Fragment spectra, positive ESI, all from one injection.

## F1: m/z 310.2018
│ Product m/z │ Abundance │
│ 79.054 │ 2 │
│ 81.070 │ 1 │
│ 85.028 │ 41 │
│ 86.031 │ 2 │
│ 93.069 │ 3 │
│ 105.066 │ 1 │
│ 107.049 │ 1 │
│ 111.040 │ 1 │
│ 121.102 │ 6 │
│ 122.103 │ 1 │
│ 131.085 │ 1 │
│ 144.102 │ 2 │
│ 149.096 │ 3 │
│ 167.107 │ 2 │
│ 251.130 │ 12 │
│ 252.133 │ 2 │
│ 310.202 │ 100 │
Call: Level 3: CAR 10:3 | C17H27NO4 | [M+H]+. Double-bond position and branching are not determined. tR 4.4 min.
Peak assignments: 310.202 C17H28NO4+ precursor | 167.107 C10H15O2+ | 149.096 C10H13O+ | 144.102 C7H14NO2+ | 121.102 C9H13+ | 85.028 C4H5O2+ | 79.054 C6H7+

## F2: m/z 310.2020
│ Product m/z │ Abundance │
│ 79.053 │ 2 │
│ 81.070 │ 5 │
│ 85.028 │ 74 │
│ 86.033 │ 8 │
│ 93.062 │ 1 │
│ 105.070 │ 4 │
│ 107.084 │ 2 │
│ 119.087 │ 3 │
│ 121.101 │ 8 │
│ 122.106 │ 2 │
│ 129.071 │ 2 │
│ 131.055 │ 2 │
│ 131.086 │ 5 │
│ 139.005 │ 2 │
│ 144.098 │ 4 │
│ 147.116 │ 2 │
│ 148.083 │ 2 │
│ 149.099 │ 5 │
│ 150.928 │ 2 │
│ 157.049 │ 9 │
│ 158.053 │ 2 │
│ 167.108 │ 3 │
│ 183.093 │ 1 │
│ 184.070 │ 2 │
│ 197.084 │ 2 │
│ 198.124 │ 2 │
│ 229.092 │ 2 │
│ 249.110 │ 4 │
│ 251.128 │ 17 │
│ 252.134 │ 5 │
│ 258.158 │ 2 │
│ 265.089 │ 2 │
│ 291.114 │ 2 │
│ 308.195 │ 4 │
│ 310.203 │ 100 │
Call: The ion is C17H28NO4+. Confidence 1.00. tR 4.1 min.
Peak assignments: 310.203 C17H28NO4+ precursor | 251.128 C14H19O4+ | 167.108 C10H15O2+ | 157.049 C7H9O4+ | 131.086 C10H11+ | 121.101 C9H13+ | 119.087 C9H11+ | 105.070 C8H9+ | 85.028 C4H5O2+ | 81.070 C6H9+

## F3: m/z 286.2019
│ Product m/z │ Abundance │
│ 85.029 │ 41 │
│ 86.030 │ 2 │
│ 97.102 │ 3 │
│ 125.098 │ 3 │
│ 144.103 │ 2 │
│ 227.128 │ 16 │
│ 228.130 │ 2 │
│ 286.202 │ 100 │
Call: The ion is C15H28NO4+. Class: Fatty Acyls. Confidence 1.00. tR 3.7 min.
Peak assignments: 286.202 C15H28NO4+ precursor | 227.128 C12H19O4+ | 144.103 C7H14NO2+ | 97.102 C7H13+ | 85.029 C4H5O2+

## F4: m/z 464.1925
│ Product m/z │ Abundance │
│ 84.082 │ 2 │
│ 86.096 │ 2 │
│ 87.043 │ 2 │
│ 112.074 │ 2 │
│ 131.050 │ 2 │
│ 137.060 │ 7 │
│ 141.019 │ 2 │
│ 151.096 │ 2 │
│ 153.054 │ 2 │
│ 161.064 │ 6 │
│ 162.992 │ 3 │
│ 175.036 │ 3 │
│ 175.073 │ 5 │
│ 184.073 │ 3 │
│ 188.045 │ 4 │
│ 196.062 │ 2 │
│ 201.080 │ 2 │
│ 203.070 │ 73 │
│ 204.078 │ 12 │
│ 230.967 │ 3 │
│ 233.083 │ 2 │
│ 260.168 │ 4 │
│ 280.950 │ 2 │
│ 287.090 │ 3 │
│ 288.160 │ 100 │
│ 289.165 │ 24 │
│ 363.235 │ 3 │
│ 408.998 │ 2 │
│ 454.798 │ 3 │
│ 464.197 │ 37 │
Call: Likely formula C23H29NO9 ([M+H]+, ion C23H30NO9+). Class: Organooxygen compounds. Confidence 0.94. tR 4.2 min.
Peak assignments: 464.197 C23H30NO9+ precursor | 288.160 C17H22NO3+ | 204.078 C12H12O3+• | 203.070 C12H11O3+ | 137.060 C8H9O2+
Structure candidates for C23H29NO9 [M+H]+, most likely first: 0.21 COc1cc(C=CC=CC(=O)N2CCCCC2)ccc1OC1OC(C(=O)O)C(O)C(O)C1O (in silico) | 0.03 COc1ccc(C=CC=CC(=O)N2CCCCC2)cc1OC1OC(C(=O)O)C(O)C(O)C1O (in silico) | 0.76 other

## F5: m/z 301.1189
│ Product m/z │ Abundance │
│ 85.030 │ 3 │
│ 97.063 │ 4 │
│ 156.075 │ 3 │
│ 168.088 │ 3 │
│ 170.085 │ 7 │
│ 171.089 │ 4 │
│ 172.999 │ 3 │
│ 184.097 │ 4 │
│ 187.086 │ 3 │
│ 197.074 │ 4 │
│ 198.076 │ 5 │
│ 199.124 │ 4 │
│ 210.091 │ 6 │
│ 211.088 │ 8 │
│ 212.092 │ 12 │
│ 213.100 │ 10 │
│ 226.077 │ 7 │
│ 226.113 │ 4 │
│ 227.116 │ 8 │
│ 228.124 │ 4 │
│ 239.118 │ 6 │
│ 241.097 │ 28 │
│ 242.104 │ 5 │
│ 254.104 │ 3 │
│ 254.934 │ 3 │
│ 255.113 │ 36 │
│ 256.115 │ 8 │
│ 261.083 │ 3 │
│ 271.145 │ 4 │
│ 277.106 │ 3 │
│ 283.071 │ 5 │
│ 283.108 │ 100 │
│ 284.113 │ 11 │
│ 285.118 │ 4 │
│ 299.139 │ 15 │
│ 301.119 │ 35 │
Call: Likely formula C16H16N2O4 ([M+H]+, ion C16H17N2O4+). Confidence 0.87. tR 4.1 min.
Peak assignments: 301.119 C16H17N2O4+ precursor | 283.108 C16H15N2O3+ | 255.113 C15H15N2O2+ | 241.097 C14H13N2O2+ | 239.118 C15H15N2O+ | 212.092 C10H14NO4+ | 211.088 C13H11N2O+ | 210.091 C14H12NO+ | 198.076 C9H12NO4+

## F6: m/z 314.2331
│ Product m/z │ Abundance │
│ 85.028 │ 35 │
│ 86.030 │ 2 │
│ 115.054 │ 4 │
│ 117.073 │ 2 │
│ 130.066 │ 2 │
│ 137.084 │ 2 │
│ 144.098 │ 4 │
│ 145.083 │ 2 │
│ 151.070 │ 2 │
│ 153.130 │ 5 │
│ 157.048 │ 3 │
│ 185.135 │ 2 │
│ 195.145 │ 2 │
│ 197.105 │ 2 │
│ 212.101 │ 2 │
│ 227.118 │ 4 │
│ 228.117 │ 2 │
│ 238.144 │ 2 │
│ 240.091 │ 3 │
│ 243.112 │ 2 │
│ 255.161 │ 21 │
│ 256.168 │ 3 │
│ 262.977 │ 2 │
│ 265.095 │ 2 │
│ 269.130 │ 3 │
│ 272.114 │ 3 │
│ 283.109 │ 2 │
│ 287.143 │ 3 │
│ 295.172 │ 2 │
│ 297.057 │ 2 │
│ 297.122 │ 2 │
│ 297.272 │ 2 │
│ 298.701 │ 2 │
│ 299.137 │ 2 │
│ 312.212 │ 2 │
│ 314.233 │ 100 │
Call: The ion is C17H32NO4+. Confidence 0.98. tR 4.9 min.
Peak assignments: 314.233 C17H32NO4+ precursor | 130.066 C9H8N+ | 115.054 C9H7+ | 85.028 C4H5O2+

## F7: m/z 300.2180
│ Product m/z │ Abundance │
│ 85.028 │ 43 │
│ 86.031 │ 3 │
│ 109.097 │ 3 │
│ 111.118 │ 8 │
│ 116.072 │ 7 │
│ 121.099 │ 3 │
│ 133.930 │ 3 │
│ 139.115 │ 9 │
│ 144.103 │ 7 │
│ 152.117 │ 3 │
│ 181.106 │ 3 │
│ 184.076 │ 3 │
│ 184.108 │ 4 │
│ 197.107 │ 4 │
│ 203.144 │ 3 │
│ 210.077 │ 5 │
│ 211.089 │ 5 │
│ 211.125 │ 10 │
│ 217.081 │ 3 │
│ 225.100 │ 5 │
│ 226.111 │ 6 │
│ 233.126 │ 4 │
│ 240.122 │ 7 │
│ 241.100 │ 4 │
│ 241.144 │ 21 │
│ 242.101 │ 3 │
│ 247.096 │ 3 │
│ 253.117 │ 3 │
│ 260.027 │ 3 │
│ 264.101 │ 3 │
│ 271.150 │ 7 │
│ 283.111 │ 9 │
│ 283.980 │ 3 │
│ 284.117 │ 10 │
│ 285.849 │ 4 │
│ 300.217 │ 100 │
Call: Lipid: CAR 9:1 (C16H29NO4, [M+H]+). tR 4.2 min.
Peak assignments: 300.217 C16H30NO4+ precursor | 241.144 C13H21O4+ | 203.144 C14H19O+ | 144.103 C7H14NO2+ | 85.028 C4H5O2+

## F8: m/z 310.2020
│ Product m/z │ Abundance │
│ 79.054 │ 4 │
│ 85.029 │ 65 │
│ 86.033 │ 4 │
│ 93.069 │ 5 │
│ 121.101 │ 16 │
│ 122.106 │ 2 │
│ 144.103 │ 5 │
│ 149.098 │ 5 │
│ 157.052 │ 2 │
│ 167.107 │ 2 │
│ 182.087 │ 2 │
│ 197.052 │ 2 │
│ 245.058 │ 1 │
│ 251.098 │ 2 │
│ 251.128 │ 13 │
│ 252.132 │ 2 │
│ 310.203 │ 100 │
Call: acylcarnitine; CAR 10:3; C17H27NO4; [M+H]+. tR 4.4 min.
Peak assignments: 310.203 C17H28NO4+ precursor | 251.128 C14H19O4+ | 144.103 C7H14NO2+ | 121.101 C9H13+ | 93.069 C7H9+ | 85.029 C4H5O2+ | 79.054 C6H7+

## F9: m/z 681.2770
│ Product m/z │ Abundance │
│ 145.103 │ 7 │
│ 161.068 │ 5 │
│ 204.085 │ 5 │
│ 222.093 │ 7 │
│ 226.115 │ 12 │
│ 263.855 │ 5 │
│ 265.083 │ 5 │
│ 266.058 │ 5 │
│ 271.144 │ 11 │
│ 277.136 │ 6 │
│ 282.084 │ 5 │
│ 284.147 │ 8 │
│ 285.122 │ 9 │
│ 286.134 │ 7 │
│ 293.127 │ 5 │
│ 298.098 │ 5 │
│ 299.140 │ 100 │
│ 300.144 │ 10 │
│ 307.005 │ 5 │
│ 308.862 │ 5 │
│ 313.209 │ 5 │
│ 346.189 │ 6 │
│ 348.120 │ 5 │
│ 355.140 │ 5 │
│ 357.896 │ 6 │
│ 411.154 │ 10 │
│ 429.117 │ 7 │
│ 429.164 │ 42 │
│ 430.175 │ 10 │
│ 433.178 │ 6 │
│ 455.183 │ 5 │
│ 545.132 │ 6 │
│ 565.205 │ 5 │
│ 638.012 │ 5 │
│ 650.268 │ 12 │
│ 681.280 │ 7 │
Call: Ion C36H35F2N8O4+; neutral C36H34F2N8O4, RDBE 23; structure open. tR 4.8 min.
Peak assignments: 681.280 C36H35F2N8O4+ precursor | 565.205 C33H27F2N4O3+ | 355.140 C18H19N4O4+ | 282.084 C16H10F2N3+ | 226.115 C11H14F2N3+ | 222.093 C12H13FNO2+ | 161.068 C4H9N4O3+ | 145.103 C8H14FO+

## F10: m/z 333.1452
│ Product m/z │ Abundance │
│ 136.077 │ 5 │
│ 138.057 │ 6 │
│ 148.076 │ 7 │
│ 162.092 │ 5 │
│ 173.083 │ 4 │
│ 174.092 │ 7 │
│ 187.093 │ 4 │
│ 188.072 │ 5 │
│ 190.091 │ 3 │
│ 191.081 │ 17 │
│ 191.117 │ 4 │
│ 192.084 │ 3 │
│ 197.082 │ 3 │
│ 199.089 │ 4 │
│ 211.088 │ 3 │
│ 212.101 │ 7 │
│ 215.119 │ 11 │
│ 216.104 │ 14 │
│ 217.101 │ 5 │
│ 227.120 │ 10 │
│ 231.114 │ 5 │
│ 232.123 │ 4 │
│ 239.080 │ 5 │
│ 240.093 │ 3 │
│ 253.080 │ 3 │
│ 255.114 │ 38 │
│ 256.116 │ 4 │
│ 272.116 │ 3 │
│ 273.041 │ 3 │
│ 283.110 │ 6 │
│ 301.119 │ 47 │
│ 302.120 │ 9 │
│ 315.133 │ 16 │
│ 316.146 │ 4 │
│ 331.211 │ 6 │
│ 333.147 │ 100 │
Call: Likely formula C17H20N2O5 ([M+H]+, ion C17H21N2O5+). Confidence 0.93. tR 3.9 min.
Peak assignments: 333.147 C17H21N2O5+ precursor | 315.133 C17H19N2O4+ | 301.119 C16H17N2O4+ | 255.114 C15H15N2O2+ | 215.119 C13H15N2O+ | 191.117 C11H15N2O+ | 191.081 C10H11N2O2+ | 174.092 C11H12NO+ | 162.092 C10H12NO+ | 148.076 C9H10NO+ | 136.077 C8H10NO+

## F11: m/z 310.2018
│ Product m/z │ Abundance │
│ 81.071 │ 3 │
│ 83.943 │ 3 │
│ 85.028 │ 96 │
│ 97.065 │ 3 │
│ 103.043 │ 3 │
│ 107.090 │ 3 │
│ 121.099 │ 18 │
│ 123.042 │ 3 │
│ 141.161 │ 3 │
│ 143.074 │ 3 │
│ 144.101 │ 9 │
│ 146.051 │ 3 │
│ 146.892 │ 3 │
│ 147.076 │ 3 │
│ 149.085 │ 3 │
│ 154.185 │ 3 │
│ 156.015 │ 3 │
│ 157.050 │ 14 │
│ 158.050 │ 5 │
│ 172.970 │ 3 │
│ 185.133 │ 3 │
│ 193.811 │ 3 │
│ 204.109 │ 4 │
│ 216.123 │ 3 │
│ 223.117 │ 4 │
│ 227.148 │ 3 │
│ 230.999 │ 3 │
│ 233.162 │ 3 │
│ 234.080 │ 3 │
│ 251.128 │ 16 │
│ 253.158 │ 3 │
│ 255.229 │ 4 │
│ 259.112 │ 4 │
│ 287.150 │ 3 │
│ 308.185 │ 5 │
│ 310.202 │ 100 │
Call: acylcarnitine; CAR 10:3; C17H27NO4; [M+H]+. tR 4.1 min.
Peak assignments: 310.202 C17H28NO4+ precursor | 251.128 C14H19O4+ | 157.050 C7H9O4+ | 144.101 C7H14NO2+ | 85.028 C4H5O2+

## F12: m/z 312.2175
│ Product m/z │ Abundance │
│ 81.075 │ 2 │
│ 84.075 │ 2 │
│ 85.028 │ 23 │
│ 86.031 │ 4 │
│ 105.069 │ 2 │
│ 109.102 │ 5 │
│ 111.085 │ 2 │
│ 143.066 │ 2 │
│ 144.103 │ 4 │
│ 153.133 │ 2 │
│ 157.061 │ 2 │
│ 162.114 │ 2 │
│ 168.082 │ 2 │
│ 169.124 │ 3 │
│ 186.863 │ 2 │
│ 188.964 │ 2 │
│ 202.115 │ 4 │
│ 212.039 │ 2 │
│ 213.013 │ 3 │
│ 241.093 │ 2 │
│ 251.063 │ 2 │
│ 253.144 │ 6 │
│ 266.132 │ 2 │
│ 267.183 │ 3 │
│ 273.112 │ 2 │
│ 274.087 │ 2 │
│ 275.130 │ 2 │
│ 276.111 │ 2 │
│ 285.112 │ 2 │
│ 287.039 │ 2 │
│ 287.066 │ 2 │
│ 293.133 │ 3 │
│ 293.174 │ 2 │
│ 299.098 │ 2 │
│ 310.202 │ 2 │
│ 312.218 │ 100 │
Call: [M+H]+ of CAR 10:2, C17H29NO4 (rule-based lipid annotation). tR 4.5 min.
Peak assignments: 312.218 C17H30NO4+ precursor | 267.183 C15H25NO3+• | 253.144 C14H21O4+ | 168.082 C12H10N+ | 109.102 C8H13+ | 85.028 C4H5O2+

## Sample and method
Organism or sample type: Homo sapiens
MS platform: maXis 4G
Preparation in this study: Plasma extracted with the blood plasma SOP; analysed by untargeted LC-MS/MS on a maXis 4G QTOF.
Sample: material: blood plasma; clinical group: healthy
Data set: Nobel twin study blood plasma
Accession: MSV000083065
